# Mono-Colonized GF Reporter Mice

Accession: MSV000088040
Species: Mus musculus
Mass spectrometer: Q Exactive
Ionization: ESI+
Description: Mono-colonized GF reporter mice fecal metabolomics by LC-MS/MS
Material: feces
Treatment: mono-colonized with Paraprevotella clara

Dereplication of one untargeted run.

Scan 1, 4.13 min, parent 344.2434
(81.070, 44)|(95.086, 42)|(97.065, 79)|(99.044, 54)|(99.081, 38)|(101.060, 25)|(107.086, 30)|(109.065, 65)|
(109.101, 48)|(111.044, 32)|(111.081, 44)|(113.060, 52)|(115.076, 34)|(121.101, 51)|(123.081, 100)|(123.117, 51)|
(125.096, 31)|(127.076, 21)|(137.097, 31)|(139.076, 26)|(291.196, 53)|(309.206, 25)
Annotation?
Composition C18H34NO5+; not identified further.
Peaks:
309.206 C18H29O4+ (loss of H2O + NH3)
291.196 C18H27O3+ (loss of 2 H2O + NH3)
139.076 C8H11O2+
127.076 C7H11O2+
125.096 C8H13O+
123.117 C9H15+
115.076 C6H11O2+
113.060 C6H9O2+
111.081 C7H11O+
111.044 C6H7O2+
109.101 C8H13+
109.065 C7H9O+
107.086 C8H11+
101.060 C5H9O2+
99.081 C6H11O+
99.044 C5H7O2+
97.065 C6H9O+
95.086 C7H11+
81.070 C6H9+

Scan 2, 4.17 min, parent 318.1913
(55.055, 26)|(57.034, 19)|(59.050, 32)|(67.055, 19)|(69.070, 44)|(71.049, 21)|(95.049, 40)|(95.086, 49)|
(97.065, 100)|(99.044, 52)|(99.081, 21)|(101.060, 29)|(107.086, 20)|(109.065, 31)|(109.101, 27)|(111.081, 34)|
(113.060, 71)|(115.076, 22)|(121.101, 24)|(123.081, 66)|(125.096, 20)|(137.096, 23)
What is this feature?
Composition C15H28NO6+; not identified further.
Peaks:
125.096 C8H13O+
115.076 C6H11O2+
113.060 C6H9O2+
111.081 C7H11O+
109.101 C8H13+
109.065 C7H9O+
107.086 C8H11+
101.060 C5H9O2+
99.081 C6H11O+
99.044 C5H7O2+
97.065 C6H9O+
95.086 C7H11+
95.049 C6H7O+
71.049 C4H7O+
69.070 C5H9+
67.055 C5H7+
59.050 C3H7O+
57.034 C3H5O+
55.055 C4H7+

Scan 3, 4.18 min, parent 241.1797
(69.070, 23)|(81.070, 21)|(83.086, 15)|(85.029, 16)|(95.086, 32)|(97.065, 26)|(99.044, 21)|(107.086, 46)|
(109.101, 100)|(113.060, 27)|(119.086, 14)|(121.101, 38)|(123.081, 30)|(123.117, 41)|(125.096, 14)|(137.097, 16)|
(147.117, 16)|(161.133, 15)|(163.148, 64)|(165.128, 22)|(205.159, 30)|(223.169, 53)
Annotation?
Ion C14H25O3+, likely [M+H]+ of C14H24O3; structure open.
Peaks:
223.169 C14H23O2+ (loss of H2O)
205.159 C14H21O+ (loss of 2 H2O)
165.128 C11H17O+ (loss of C3H8O2)
163.148 C12H19+ (loss of C2H6O3)
161.133 C12H17+ (loss of C2H8O3)
147.117 C11H15+ (loss of C3H10O3)
125.096 C8H13O+
123.117 C9H15+
119.086 C9H11+
113.060 C6H9O2+
109.101 C8H13+
107.086 C8H11+
99.044 C5H7O2+
97.065 C6H9O+
95.086 C7H11+
85.029 C4H5O2+
83.086 C6H11+
81.070 C6H9+
69.070 C5H9+

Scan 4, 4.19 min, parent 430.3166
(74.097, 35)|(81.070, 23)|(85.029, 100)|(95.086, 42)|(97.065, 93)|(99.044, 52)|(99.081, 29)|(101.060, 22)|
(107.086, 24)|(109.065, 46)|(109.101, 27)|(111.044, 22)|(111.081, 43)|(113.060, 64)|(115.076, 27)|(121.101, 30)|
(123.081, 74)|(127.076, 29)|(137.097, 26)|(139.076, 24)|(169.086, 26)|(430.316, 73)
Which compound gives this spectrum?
[M+H]+ of CAR 16:1;O2, C23H43NO6 (rule-based lipid annotation).
Peaks:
430.316 precursor
169.086 C9H13O3+
139.076 C8H11O2+
127.076 C7H11O2+
115.076 C6H11O2+
113.060 C6H9O2+
111.081 C7H11O+
111.044 C6H7O2+
109.101 C8H13+
109.065 C7H9O+
107.086 C8H11+
101.060 C5H9O2+
99.081 C6H11O+
99.044 C5H7O2+
97.065 C6H9O+
95.086 C7H11+
85.029 C4H5O2+
81.070 C6H9+
74.097 C4H12N+

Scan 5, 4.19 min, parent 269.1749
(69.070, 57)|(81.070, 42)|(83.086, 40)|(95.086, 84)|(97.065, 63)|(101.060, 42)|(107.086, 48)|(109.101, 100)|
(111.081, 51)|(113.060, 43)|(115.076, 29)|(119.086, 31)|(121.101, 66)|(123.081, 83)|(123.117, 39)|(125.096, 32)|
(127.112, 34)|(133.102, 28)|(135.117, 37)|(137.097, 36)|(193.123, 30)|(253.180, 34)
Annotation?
Composition C15H25O4+; not identified further.
Peaks:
193.123 C12H17O2+ (loss of C3H8O2)
135.117 C10H15+
133.102 C10H13+
127.112 C8H15O+
125.096 C8H13O+
123.117 C9H15+
119.086 C9H11+
115.076 C6H11O2+
113.060 C6H9O2+
111.081 C7H11O+
109.101 C8H13+
107.086 C8H11+
101.060 C5H9O2+
97.065 C6H9O+
95.086 C7H11+
83.086 C6H11+
81.070 C6H9+
69.070 C5H9+

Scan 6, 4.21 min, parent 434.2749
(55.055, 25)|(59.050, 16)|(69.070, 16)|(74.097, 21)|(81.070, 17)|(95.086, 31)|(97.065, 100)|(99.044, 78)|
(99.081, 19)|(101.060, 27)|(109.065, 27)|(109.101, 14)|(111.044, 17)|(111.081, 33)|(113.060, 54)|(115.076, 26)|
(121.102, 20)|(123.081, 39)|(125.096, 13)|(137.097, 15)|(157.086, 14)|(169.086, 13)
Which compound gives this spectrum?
Best ion formula, uncertain: C21H40NO8+.
Peaks:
169.086 C9H13O3+
157.086 C8H13O3+
125.096 C8H13O+
115.076 C6H11O2+
113.060 C6H9O2+
111.081 C7H11O+
111.044 C6H7O2+
109.101 C8H13+
109.065 C7H9O+
101.060 C5H9O2+
99.081 C6H11O+
99.044 C5H7O2+
97.065 C6H9O+
95.086 C7H11+
81.070 C6H9+
69.070 C5H9+
59.050 C3H7O+
55.055 C4H7+

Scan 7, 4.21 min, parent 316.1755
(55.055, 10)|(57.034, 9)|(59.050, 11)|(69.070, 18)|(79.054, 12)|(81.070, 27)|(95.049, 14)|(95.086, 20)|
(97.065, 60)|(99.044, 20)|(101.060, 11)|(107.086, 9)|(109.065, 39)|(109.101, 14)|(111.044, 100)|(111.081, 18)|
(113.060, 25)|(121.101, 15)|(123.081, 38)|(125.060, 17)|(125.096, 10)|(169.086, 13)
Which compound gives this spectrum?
Composition C15H26NO6+; not identified further.
Peaks:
169.086 C9H13O3+
125.096 C8H13O+
125.060 C7H9O2+
113.060 C6H9O2+
111.081 C7H11O+
111.044 C6H7O2+
109.101 C8H13+
109.065 C7H9O+
107.086 C8H11+
101.060 C5H9O2+
99.044 C5H7O2+
97.065 C6H9O+
95.086 C7H11+
95.049 C6H7O+
81.070 C6H9+
79.054 C6H7+
69.070 C5H9+
59.050 C3H7O+
57.034 C3H5O+
55.055 C4H7+

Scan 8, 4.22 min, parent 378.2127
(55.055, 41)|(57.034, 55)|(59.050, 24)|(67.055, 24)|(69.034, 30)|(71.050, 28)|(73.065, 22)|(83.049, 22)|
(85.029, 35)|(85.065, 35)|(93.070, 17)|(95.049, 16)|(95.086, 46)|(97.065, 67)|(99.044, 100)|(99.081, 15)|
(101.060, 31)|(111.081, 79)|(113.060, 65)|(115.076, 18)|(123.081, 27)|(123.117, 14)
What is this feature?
Composition C17H32NO8+; not identified further.
Ranked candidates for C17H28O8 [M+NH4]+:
C(OCC(COCC1CO1)(COCC1CO1)COCC1CO1)C1CO1 (23%)
not listed (77%)
Peaks:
123.117 C9H15+
115.076 C6H11O2+
113.060 C6H9O2+
111.081 C7H11O+
101.060 C5H9O2+
99.081 C6H11O+
99.044 C5H7O2+
97.065 C6H9O+
95.086 C7H11+
95.049 C6H7O+
93.070 C7H9+
85.065 C5H9O+
85.029 C4H5O2+
83.049 C5H7O+
73.065 C4H9O+
71.050 C4H7O+
69.034 C4H5O+
67.055 C5H7+
59.050 C3H7O+
57.034 C3H5O+
55.055 C4H7+

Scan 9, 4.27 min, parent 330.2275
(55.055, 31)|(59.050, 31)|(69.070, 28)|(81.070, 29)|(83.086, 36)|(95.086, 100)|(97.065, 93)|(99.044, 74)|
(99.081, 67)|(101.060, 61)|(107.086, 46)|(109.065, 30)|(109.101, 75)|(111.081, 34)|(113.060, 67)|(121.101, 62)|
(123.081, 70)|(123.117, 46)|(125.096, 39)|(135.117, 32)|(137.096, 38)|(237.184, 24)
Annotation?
Composition C17H32NO5+; not identified further.
Peaks:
237.184 C15H25O2+ (loss of C2H7NO3)
135.117 C10H15+
125.096 C8H13O+
123.117 C9H15+
113.060 C6H9O2+
111.081 C7H11O+
109.101 C8H13+
109.065 C7H9O+
107.086 C8H11+
101.060 C5H9O2+
99.081 C6H11O+
99.044 C5H7O2+
97.065 C6H9O+
95.086 C7H11+
83.086 C6H11+
81.070 C6H9+
69.070 C5H9+
59.050 C3H7O+
55.055 C4H7+

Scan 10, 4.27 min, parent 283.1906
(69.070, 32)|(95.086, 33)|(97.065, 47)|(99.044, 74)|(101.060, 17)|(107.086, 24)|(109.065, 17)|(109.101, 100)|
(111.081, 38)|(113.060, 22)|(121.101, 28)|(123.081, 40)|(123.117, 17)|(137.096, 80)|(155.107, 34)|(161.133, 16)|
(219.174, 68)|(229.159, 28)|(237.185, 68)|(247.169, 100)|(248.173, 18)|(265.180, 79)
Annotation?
Composition C16H27O4+; not identified further.
Peaks:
265.180 C16H25O3+ (loss of H2O)
247.169 C16H23O2+ (loss of 2 H2O)
237.185 C15H25O2+ (loss of CH2O2)
229.159 C16H21O+ (loss of 3 H2O)
219.174 C15H23O+ (loss of CH2O2 + H2O)
161.133 C12H17+
155.107 C9H15O2+
123.117 C9H15+
113.060 C6H9O2+
111.081 C7H11O+
109.101 C8H13+
109.065 C7H9O+
107.086 C8H11+
101.060 C5H9O2+
99.044 C5H7O2+
97.065 C6H9O+
95.086 C7H11+
69.070 C5H9+

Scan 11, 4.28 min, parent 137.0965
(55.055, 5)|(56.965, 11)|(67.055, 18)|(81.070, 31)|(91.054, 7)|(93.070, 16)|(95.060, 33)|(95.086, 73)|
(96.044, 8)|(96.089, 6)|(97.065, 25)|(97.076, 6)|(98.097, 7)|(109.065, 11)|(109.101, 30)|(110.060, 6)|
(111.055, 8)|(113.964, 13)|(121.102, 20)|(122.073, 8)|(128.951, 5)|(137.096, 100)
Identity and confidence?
Composition C9H13O+; not identified further.
Peaks:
122.073 C8H10O+•
109.101 C8H13+ (loss of CO)
109.065 C7H9O+ (loss of C2H4)
97.065 C6H9O+ (loss of C3H4)
95.086 C7H11+ (loss of C2H2O)
93.070 C7H9+ (loss of C2H4O)
91.054 C7H7+ (loss of C2H6O)
81.070 C6H9+ (loss of C3H4O)
67.055 C5H7+ (loss of C4H6O)
55.055 C4H7+ (loss of C5H6O)

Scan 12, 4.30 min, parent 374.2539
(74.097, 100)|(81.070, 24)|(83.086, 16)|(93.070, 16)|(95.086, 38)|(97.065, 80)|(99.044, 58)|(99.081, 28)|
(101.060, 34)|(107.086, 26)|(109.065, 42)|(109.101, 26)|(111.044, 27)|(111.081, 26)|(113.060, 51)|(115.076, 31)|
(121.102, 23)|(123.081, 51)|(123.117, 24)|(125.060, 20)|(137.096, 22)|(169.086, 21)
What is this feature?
Composition C19H36NO6+; not identified further.
Peaks:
169.086 C9H13O3+
125.060 C7H9O2+
123.117 C9H15+
115.076 C6H11O2+
113.060 C6H9O2+
111.081 C7H11O+
111.044 C6H7O2+
109.101 C8H13+
109.065 C7H9O+
107.086 C8H11+
101.060 C5H9O2+
99.081 C6H11O+
99.044 C5H7O2+
97.065 C6H9O+
95.086 C7H11+
93.070 C7H9+
83.086 C6H11+
81.070 C6H9+
